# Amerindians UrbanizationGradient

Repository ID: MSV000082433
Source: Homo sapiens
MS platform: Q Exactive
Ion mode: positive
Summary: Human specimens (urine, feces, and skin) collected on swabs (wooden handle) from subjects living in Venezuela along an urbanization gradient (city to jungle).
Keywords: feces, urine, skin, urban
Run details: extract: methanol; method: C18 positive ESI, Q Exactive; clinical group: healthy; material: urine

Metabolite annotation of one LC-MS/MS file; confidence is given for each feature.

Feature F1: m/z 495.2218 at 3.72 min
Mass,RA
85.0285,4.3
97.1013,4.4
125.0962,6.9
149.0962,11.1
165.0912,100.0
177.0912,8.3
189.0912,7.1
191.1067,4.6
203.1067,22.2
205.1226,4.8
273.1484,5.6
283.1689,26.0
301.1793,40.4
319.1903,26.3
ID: Composition C25H35O10+; not identified further. (p = 0.94).
Peaks:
  85.0285 C4H5O2+
  97.1013 C7H13+
  125.0962 C8H13O+
  149.0962 C10H13O+
  165.0912 C10H13O2+
  177.0912 C11H13O2+
  189.0912 C12H13O2+
  191.1067 C12H15O2+
  203.1067 C13H15O2+
  205.1226 C13H17O2+
  273.1484 C17H21O3+
  283.1689 C19H23O2+
  301.1793 C19H25O3+
  319.1903 C19H27O4+

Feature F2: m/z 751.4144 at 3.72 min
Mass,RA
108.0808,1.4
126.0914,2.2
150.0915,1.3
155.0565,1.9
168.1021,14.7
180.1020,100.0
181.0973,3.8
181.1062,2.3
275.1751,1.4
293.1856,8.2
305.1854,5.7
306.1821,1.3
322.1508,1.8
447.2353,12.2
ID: Unknown.

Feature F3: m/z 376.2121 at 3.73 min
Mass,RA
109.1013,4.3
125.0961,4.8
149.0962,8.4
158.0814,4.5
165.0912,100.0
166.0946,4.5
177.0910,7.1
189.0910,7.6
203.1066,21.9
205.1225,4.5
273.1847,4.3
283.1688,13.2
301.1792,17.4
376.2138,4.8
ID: Composition C21H30NO5+; not identified further. (p = 0.96).
Peaks:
  109.1013 C8H13+
  125.0961 C8H13O+
  149.0962 C10H13O+
  158.0814 C7H12NO3+
  165.0912 C10H13O2+
  177.0910 C11H13O2+
  189.0910 C12H13O2+
  203.1066 C13H15O2+
  205.1225 C13H17O2+
  273.1847 C18H25O2+
  283.1688 C19H23O2+ (loss of C2H7NO3)
  301.1792 C19H25O3+ (loss of C2H5NO2)
  376.2138 C21H30NO5+ (precursor)

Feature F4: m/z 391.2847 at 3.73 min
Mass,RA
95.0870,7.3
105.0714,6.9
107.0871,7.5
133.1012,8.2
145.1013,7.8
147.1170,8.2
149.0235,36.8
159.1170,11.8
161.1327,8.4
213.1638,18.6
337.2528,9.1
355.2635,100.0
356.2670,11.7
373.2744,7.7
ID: Level 2: cholic acid | C24H40O5 | [M+H-H2O]+ | CC(CCC(=O)O)C1CCC2C3C(O)CC4CC(O)CCC4(C)C3CC(O)C12C.
Peaks:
  133.1012 C10H13+
  145.1013 C11H13+
  147.1170 C11H15+
  149.0235 C8H5O3+
  159.1170 C12H15+
  161.1327 C12H17+
  213.1638 C16H21+
  337.2528 C24H33O+ (loss of 3 H2O)
  355.2635 C24H35O2+ (loss of 2 H2O)
  373.2744 C24H37O3+ (loss of H2O)

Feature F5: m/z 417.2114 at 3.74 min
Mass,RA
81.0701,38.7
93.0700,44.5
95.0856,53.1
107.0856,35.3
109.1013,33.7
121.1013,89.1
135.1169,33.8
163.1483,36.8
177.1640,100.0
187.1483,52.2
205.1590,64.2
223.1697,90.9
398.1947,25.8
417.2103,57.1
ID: Best ion formula, uncertain: C20H33O9+. (p = 0.63).
Peaks:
  81.0701 C6H9+
  93.0700 C7H9+
  95.0856 C7H11+
  107.0856 C8H11+
  109.1013 C8H13+
  121.1013 C9H13+
  135.1169 C10H15+
  163.1483 C12H19+
  177.1640 C13H21+
  187.1483 C14H19+
  205.1590 C14H21O+
  223.1697 C14H23O2+
  398.1947 C20H30O8+•
  417.2103 C20H33O9+ (precursor)

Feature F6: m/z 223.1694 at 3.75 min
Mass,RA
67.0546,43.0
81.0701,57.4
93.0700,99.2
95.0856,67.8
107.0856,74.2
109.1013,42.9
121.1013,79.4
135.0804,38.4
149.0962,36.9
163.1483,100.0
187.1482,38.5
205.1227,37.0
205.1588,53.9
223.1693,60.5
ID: Composition C14H23O2+; not identified further. (p = 1.00).
Peaks:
  67.0546 C5H7+
  81.0701 C6H9+
  93.0700 C7H9+
  95.0856 C7H11+
  107.0856 C8H11+
  109.1013 C8H13+
  121.1013 C9H13+
  135.0804 C9H11O+ (loss of C5H12O)
  149.0962 C10H13O+ (loss of C4H10O)
  163.1483 C12H19+ (loss of C2H4O2)
  187.1482 C14H19+ (loss of 2 H2O)
  205.1588 C14H21O+ (loss of H2O)
  223.1693 C14H23O2+ (precursor)

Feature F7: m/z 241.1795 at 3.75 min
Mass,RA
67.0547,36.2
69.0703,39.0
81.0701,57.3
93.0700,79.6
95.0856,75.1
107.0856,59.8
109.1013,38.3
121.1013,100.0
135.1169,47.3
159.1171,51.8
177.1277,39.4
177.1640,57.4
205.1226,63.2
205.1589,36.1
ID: Composition C14H25O3+; not identified further. (p = 0.99).
Peaks:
  67.0547 C5H7+
  69.0703 C5H9+
  81.0701 C6H9+
  93.0700 C7H9+
  95.0856 C7H11+
  107.0856 C8H11+
  109.1013 C8H13+
  121.1013 C9H13+
  135.1169 C10H15+
  159.1171 C12H15+ (loss of C2H10O3)
  177.1277 C12H17O+ (loss of C2H8O2)
  177.1640 C13H21+ (loss of CH2O2 + H2O)
  205.1589 C14H21O+ (loss of 2 H2O)

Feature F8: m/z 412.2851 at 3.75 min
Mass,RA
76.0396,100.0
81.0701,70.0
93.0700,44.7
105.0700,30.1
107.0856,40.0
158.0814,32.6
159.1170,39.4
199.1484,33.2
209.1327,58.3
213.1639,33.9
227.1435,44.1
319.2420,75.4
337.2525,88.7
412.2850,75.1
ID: Composition C26H38NO3+; not identified further. Possibly formed in the source. (p = 0.99).
Peaks:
  76.0396 C2H6NO2+
  81.0701 C6H9+
  93.0700 C7H9+
  105.0700 C8H9+
  107.0856 C8H11+
  158.0814 C7H12NO3+
  159.1170 C12H15+
  199.1484 C15H19+
  209.1327 C16H17+
  213.1639 C16H21+
  227.1435 C16H19O+
  319.2420 C24H31+ (loss of C2H7NO3)
  337.2525 C24H33O+ (loss of C2H5NO2)
  412.2850 C26H38NO3+ (precursor)

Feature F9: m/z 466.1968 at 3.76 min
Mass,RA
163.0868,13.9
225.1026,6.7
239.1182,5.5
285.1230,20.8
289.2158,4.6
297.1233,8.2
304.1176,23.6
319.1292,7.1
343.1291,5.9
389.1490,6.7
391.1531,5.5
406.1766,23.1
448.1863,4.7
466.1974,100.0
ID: Ion C25H28N3O6+, likely [M+H]+ of C25H27N3O6; structure open. (p = 0.96).
Structure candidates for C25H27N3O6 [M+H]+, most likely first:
  Uroerythrin, C=CC1=C(C)C(=O)N=C1C=c1[nH]c(=Cc2[nH]c(O)c(C)c2CCC(=O)O)c(CCC(=O)O)c1C (0.29)
  C=CC1=C(C)C(=Cc2[nH]c(C=C3NC(=O)C(C)=C3CCC(=O)O)c(CCC(=O)O)c2C)NC1=O (0.25)
  something else (0.46)
Peaks:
  163.0868 C9H11N2O+
  225.1026 C14H13N2O+
  239.1182 C15H15N2O+
  285.1230 C16H17N2O3+
  297.1233 C17H17N2O3+
  304.1176 C16H18NO5+
  319.1292 C16H19N2O5+
  343.1291 C18H19N2O5+
  389.1490 C23H21N2O4+ (loss of C2H7NO2)
  406.1766 C23H24N3O4+ (loss of C2H4O2)
  448.1863 C25H26N3O5+ (loss of H2O)
  466.1974 C25H28N3O6+ (precursor)

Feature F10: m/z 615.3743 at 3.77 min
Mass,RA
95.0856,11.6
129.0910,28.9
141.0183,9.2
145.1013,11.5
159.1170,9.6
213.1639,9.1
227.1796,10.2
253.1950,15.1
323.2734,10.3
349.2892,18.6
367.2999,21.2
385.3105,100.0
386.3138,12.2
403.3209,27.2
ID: Ion C32H55O11+, likely [M+H]+ of C32H54O11; structure open. (p = 0.96).
Peaks:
  95.0856 C7H11+
  129.0910 C7H13O2+
  141.0183 C6H5O4+
  145.1013 C11H13+
  159.1170 C12H15+
  213.1639 C16H21+
  227.1796 C17H23+
  253.1950 C19H25+
  323.2734 C24H35+
  385.3105 C26H41O2+
  403.3209 C26H43O3+

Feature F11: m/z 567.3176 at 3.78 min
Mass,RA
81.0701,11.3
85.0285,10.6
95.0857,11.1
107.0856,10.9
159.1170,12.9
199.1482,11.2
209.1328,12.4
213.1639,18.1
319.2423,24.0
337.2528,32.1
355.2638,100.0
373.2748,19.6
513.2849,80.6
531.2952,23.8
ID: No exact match. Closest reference: 3a,4b,7a-trihydroxy-5b-cholanoic acid, CC(CCC(=O)O)C1CCC2C3C(O)CC4C(O)C(O)CCC4(C)C3CCC12C ([M+H-H2O]+ 391.2843), shifted by +176.0321 (+C6H8O6). That gives C30H47O10+. The link is tentative.
Peaks:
  95.0857 C7H11+
  107.0856 C8H11+
  159.1170 C12H15+
  199.1482 C15H19+
  209.1328 C16H17+
  213.1639 C16H21+
  337.2528 C24H33O+
  355.2638 C24H35O2+
  373.2748 C24H37O3+
  513.2849 C30H41O7+ (loss of 3 H2O)
  531.2952 C30H43O8+ (loss of 2 H2O)

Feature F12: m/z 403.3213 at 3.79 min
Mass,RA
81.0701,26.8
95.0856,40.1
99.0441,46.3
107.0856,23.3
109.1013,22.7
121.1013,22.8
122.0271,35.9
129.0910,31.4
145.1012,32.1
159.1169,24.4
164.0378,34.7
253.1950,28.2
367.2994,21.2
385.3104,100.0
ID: Composition C26H43O3+; not identified further. Class: Steroids and steroid derivatives. (p = 1.00).
Peaks:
  81.0701 C6H9+
  95.0856 C7H11+
  99.0441 C5H7O2+
  107.0856 C8H11+
  109.1013 C8H13+
  121.1013 C9H13+
  129.0910 C7H13O2+
  145.1012 C11H13+
  159.1169 C12H15+
  367.2994 C26H39O+ (loss of 2 H2O)
  385.3104 C26H41O2+ (loss of H2O)

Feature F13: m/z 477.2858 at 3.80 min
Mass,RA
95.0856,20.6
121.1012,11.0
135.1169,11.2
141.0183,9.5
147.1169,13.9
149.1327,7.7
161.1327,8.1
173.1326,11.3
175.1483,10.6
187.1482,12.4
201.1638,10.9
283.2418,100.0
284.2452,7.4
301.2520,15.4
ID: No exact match. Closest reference: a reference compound, CC(C(=O)Oc1coc(CO)cc1=O)C1CCC2C3CCC4CC(O)CCC4(C)C3CC(O)C12C ([M+H]+ 489.2847), shifted by -12.0000 (-C). Formula C27H40O7, [M+H]+. The link is tentative.
Peaks:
  95.0856 C7H11+
  121.1012 C9H13+
  135.1169 C10H15+
  147.1169 C11H15+
  149.1327 C11H17+
  161.1327 C12H17+
  173.1326 C13H17+
  175.1483 C13H19+
  187.1482 C14H19+
  201.1638 C15H21+
  283.2418 C21H31+
  301.2520 C21H33O+

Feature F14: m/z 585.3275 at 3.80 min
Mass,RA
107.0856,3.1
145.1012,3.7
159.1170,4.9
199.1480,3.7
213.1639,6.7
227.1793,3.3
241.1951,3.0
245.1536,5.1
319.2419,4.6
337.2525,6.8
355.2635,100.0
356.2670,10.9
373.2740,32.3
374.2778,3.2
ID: Ion C30H49O11+, likely [M+H]+ of C30H48O11; structure open. (p = 0.72).
Structure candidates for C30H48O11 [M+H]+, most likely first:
  hyocholate 6-O-(beta-glucuronate), CC(CCC(=O)O)C1CCC2C3C(O)C(OC4OC(C(=O)O)C(O)C(O)C4O)C4CC(O)CCC4(C)C3CCC12C (0.08)
  CC(CCC(=O)O)C1CCC2C3C(OC4OC(C(=O)O)C(O)C(O)C4O)C(O)C4CC(O)CCC4(C)C3CCC12C (0.06)
  something else (0.86)
Peaks:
  159.1170 C12H15+
  213.1639 C16H21+
  245.1536 C16H21O2+
  319.2419 C24H31+
  355.2635 C24H35O2+
  373.2740 C24H37O3+

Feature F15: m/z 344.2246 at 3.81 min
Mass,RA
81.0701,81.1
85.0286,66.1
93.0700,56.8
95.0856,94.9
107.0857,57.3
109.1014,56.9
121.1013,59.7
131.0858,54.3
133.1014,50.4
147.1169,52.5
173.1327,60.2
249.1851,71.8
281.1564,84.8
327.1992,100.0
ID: Level 4: C18H34NO3S+.
Peaks:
  81.0701 C6H9+
  85.0286 C4H5O2+
  93.0700 C7H9+
  95.0856 C7H11+
  107.0857 C8H11+
  109.1014 C8H13+
  121.1013 C9H13+
  131.0858 C10H11+
  133.1014 C10H13+
  147.1169 C11H15+
  173.1327 C13H17+
  249.1851 C16H25O2+ (loss of C2H9NOS)
  281.1564 C16H25O2S+ (loss of C2H9NO)
  327.1992 C18H31O3S+ (loss of NH3)

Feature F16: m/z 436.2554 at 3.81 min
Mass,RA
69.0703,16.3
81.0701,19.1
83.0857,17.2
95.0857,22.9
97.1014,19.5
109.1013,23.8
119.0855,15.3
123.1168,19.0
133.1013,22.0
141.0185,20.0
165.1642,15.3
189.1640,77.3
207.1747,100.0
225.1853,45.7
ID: Ion C20H38NO9+, likely [M+NH4]+ of C20H34O9; structure open. (p = 0.95).
Peaks:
  69.0703 C5H9+
  81.0701 C6H9+
  83.0857 C6H11+
  95.0857 C7H11+
  97.1014 C7H13+
  109.1013 C8H13+
  119.0855 C9H11+
  123.1168 C9H15+
  133.1013 C10H13+
  141.0185 C6H5O4+
  165.1642 C12H21+
  189.1640 C14H21+
  207.1747 C14H23O+
  225.1853 C14H25O2+

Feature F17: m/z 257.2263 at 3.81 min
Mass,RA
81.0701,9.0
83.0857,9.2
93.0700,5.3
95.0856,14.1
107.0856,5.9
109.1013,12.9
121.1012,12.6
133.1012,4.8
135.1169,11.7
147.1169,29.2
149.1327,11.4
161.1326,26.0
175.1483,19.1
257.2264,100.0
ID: Composition C19H29+; not identified further. (p = 1.00).
Peaks:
  81.0701 C6H9+
  83.0857 C6H11+
  93.0700 C7H9+
  95.0856 C7H11+
  107.0856 C8H11+
  109.1013 C8H13+
  121.1012 C9H13+
  133.1012 C10H13+
  135.1169 C10H15+
  147.1169 C11H15+
  149.1327 C11H17+
  161.1326 C12H17+ (loss of C7H12)
  175.1483 C13H19+ (loss of C6H10)
  257.2264 C19H29+ (precursor)

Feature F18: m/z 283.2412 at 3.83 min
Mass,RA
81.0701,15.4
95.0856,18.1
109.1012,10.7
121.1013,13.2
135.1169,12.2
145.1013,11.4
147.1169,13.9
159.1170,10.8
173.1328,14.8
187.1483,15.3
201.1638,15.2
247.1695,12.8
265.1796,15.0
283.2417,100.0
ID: Composition C21H31+; not identified further. Possibly formed in the source. (p = 0.97).
Peaks:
  81.0701 C6H9+
  95.0856 C7H11+
  109.1012 C8H13+
  121.1013 C9H13+
  135.1169 C10H15+
  145.1013 C11H13+
  147.1169 C11H15+
  159.1170 C12H15+
  173.1328 C13H17+
  187.1483 C14H19+ (loss of C7H12)
  201.1638 C15H21+ (loss of C6H10)
  283.2417 C21H31+ (precursor)

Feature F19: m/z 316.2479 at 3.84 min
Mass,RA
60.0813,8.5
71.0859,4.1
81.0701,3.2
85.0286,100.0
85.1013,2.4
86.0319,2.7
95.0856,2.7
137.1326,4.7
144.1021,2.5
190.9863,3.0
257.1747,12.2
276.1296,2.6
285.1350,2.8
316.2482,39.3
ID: acylcarnitine; CAR 10:0; C17H33NO4; [M+H]+.
Peaks:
  60.0813 C3H10N+
  71.0859 C5H11+
  85.0286 C4H5O2+
  137.1326 C10H17+
  257.1747 C14H25O4+ (loss of C3H9N)
  316.2482 C17H34NO4+ (precursor)

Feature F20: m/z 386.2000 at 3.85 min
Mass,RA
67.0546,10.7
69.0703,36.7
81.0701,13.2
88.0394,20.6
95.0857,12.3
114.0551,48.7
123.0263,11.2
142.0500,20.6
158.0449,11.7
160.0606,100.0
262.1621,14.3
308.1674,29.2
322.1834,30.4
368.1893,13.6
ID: Best ion formula, uncertain: C19H32NO5S+. (p = 0.81).
Peaks:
  67.0546 C5H7+
  69.0703 C5H9+
  81.0701 C6H9+
  88.0394 C3H6NO2+
  95.0857 C7H11+
  114.0551 C5H8NO2+
  123.0263 C7H7S+
  142.0500 C6H8NO3+
  158.0449 C6H8NO4+
  160.0606 C6H10NO4+
  262.1621 C16H24NS+
  308.1674 C17H26NO2S+ (loss of C2H6O3)
  322.1834 C18H28NO2S+ (loss of CH2O2 + H2O)
  368.1893 C19H30NO4S+ (loss of H2O)

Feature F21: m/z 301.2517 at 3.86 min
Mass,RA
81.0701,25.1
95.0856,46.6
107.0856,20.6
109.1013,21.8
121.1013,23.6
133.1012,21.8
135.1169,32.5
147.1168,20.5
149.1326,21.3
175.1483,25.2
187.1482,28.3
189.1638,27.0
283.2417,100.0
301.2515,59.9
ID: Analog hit: Androsterone | CC12CCC3C(CCC4CC(O)CCC43C)C1CCC2=O | [M+H-H2O]+ | delta +28.0313 | +C2H4. That gives C21H33O+. The link is tentative.
Peaks:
  81.0701 C6H9+
  95.0856 C7H11+
  107.0856 C8H11+
  109.1013 C8H13+
  121.1013 C9H13+
  133.1012 C10H13+
  135.1169 C10H15+
  147.1168 C11H15+
  149.1326 C11H17+
  175.1483 C13H19+
  187.1482 C14H19+
  189.1638 C14H21+
  283.2417 C21H31+ (loss of H2O)
  301.2515 C21H33O+ (precursor)

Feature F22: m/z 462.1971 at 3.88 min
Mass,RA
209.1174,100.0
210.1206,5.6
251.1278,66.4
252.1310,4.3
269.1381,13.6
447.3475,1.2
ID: Ion C20H32NO11+, likely [M+NH4]+ of C20H28O11; structure open. (p = 0.99).
Peaks:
  209.1174 C12H17O3+
  251.1278 C14H19O4+
  269.1381 C14H21O5+

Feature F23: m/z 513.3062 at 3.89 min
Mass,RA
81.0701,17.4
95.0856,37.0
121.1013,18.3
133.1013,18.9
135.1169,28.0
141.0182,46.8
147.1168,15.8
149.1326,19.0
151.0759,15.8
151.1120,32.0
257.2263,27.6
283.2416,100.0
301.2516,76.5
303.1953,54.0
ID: Ion C27H45O9+, likely [M+H]+ of C27H44O9; structure open. (p = 0.96).
Peaks:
  81.0701 C6H9+
  95.0856 C7H11+
  121.1013 C9H13+
  133.1013 C10H13+
  135.1169 C10H15+
  141.0182 C6H5O4+
  147.1168 C11H15+
  149.1326 C11H17+
  151.0759 C9H11O2+
  151.1120 C10H15O+
  257.2263 C19H29+
  283.2416 C21H31+
  301.2516 C21H33O+
  303.1953 C19H27O3+

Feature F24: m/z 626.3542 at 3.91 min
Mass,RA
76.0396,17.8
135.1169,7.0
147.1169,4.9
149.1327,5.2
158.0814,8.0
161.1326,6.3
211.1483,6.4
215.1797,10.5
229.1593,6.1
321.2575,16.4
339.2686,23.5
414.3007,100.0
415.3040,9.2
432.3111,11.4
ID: Ion C32H52NO11+, likely [M+H]+ of C32H51NO11; structure open. (p = 0.97).
Structure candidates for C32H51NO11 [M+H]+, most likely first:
  Glycochenodeoxycholic acid 3-glucuronide, CC(CCC(=O)NCC(=O)O)C1CCC2C3C(O)CC4CC(OC5OC(C(=O)O)C(O)C(O)C5O)CCC4(C)C3CCC12C (0.17)
  CC(CCC(=O)NCC(=O)O)C1CCC2C3CCC4CC(OC5OC(C(=O)O)C(O)C(O)C5O)CCC4(C)C3CC(O)C12C (in silico) (0.12)
  something else (0.71)
Peaks:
  76.0396 C2H6NO2+
  135.1169 C10H15+
  147.1169 C11H15+
  149.1327 C11H17+
  158.0814 C7H12NO3+
  161.1326 C12H17+
  211.1483 C16H19+
  215.1797 C16H23+
  229.1593 C16H21O+
  321.2575 C24H33+
  339.2686 C24H35O+
  414.3007 C26H40NO3+
  432.3111 C26H42NO4+

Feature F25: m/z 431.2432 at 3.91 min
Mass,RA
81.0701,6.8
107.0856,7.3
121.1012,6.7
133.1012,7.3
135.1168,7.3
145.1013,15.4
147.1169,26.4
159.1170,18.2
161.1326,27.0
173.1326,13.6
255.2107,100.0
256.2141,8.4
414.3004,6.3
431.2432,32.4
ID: Composition C25H35O6+; not identified further. Class: Steroids and steroid derivatives. (p = 1.00).
Peaks:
  81.0701 C6H9+
  107.0856 C8H11+
  121.1012 C9H13+
  133.1012 C10H13+
  135.1168 C10H15+
  145.1013 C11H13+
  147.1169 C11H15+
  159.1170 C12H15+
  161.1326 C12H17+
  173.1326 C13H17+
  255.2107 C19H27+
  431.2432 C25H35O6+ (precursor)

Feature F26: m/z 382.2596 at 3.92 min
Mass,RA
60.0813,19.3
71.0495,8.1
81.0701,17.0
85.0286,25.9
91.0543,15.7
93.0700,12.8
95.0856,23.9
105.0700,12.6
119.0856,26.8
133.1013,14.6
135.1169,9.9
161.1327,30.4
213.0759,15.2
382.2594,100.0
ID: acylcarnitine; CAR 14:3;O; C21H35NO5; [M+H]+. Only the carbons, unsaturation and extra oxygens of the chain are known.
Peaks:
  60.0813 C3H10N+
  71.0495 C4H7O+
  81.0701 C6H9+
  85.0286 C4H5O2+
  91.0543 C7H7+
  93.0700 C7H9+
  95.0856 C7H11+
  105.0700 C8H9+
  119.0856 C9H11+
  133.1013 C10H13+
  135.1169 C10H15+
  161.1327 C12H17+
  213.0759 C10H13O5+
  382.2594 C21H36NO5+ (precursor)

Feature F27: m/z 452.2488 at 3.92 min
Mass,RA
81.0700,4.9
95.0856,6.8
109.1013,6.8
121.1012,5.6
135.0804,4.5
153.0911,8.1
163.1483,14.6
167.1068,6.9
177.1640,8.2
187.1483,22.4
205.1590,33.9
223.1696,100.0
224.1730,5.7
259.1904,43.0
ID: Ion C20H38NO10+, likely [M+NH4]+ of C20H34O10; structure open. (p = 0.99).
Peaks:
  81.0700 C6H9+
  95.0856 C7H11+
  109.1013 C8H13+
  121.1012 C9H13+
  135.0804 C9H11O+
  153.0911 C9H13O2+
  163.1483 C12H19+
  167.1068 C10H15O2+
  177.1640 C13H21+
  187.1483 C14H19+
  205.1590 C14H21O+
  223.1696 C14H23O2+
  259.1904 C14H27O4+

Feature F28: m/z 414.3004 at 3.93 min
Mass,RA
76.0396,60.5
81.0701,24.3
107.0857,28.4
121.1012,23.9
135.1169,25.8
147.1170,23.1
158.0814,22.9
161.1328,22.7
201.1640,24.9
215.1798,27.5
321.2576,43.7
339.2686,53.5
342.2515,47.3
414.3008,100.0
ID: Composition C26H40NO3+; not identified further. (p = 1.00).
Peaks:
  76.0396 C2H6NO2+
  81.0701 C6H9+
  107.0857 C8H11+
  121.1012 C9H13+
  135.1169 C10H15+
  147.1170 C11H15+
  158.0814 C7H12NO3+
  161.1328 C12H17+
  201.1640 C15H21+
  215.1798 C16H23+
  321.2576 C24H33+ (loss of C2H7NO3)
  339.2686 C24H35O+ (loss of C2H5NO2)
  414.3008 C26H40NO3+ (precursor)

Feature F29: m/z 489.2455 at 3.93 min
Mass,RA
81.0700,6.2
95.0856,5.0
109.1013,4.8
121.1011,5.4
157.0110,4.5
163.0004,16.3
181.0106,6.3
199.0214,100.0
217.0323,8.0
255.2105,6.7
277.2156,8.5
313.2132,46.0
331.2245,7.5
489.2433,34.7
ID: Androsterone glucuronide, CC12CCC3C(CCC4CC(OC5OC(C(=O)O)C(O)C(O)C5O)CCC43C)C1CCC2=O or a close isomer (C25H38O8, [M+Na]+). Class: Steroids and steroid derivatives. (p = 0.98).
Structure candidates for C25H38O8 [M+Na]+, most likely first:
  Androsterone glucuronide, CC12CCC3C(CCC4CC(OC5OC(C(=O)O)C(O)C(O)C5O)CCC43C)C1CCC2=O (0.49)
  5alpha-dihydrotestosterone 17-O-(beta-glucuronate), CC12CCC(=O)CC1CCC1C2CCC2(C)C(OC3OC(C(=O)O)C(O)C(O)C3O)CCC12 (0.05)
  something else (0.46)
Peaks:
  81.0700 C6H9+
  95.0856 C7H11+
  109.1013 C8H13+
  121.1011 C9H13+
  157.0110 C4H6NaO5+
  163.0004 C6H4NaO4+
  181.0106 C6H6NaO5+
  199.0214 C6H8NaO6+
  217.0323 C6H10NaO7+
  255.2105 C19H27+
  277.2156 C18H29O2+
  313.2132 C19H30NaO2+
  331.2245 C19H32NaO3+
  489.2433 C25H38NaO8+ (precursor)

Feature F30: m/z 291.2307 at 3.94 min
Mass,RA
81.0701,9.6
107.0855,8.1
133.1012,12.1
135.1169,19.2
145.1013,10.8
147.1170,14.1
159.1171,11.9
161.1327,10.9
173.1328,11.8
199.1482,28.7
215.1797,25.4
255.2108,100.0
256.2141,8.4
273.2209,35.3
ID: Composition C19H31O2+; not identified further. (p = 1.00).
Peaks:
  81.0701 C6H9+
  107.0855 C8H11+
  133.1012 C10H13+
  135.1169 C10H15+
  145.1013 C11H13+
  147.1170 C11H15+
  159.1171 C12H15+
  161.1327 C12H17+
  173.1328 C13H17+
  215.1797 C16H23+ (loss of C3H8O2)
  255.2108 C19H27+ (loss of 2 H2O)
  273.2209 C19H29O+ (loss of H2O)
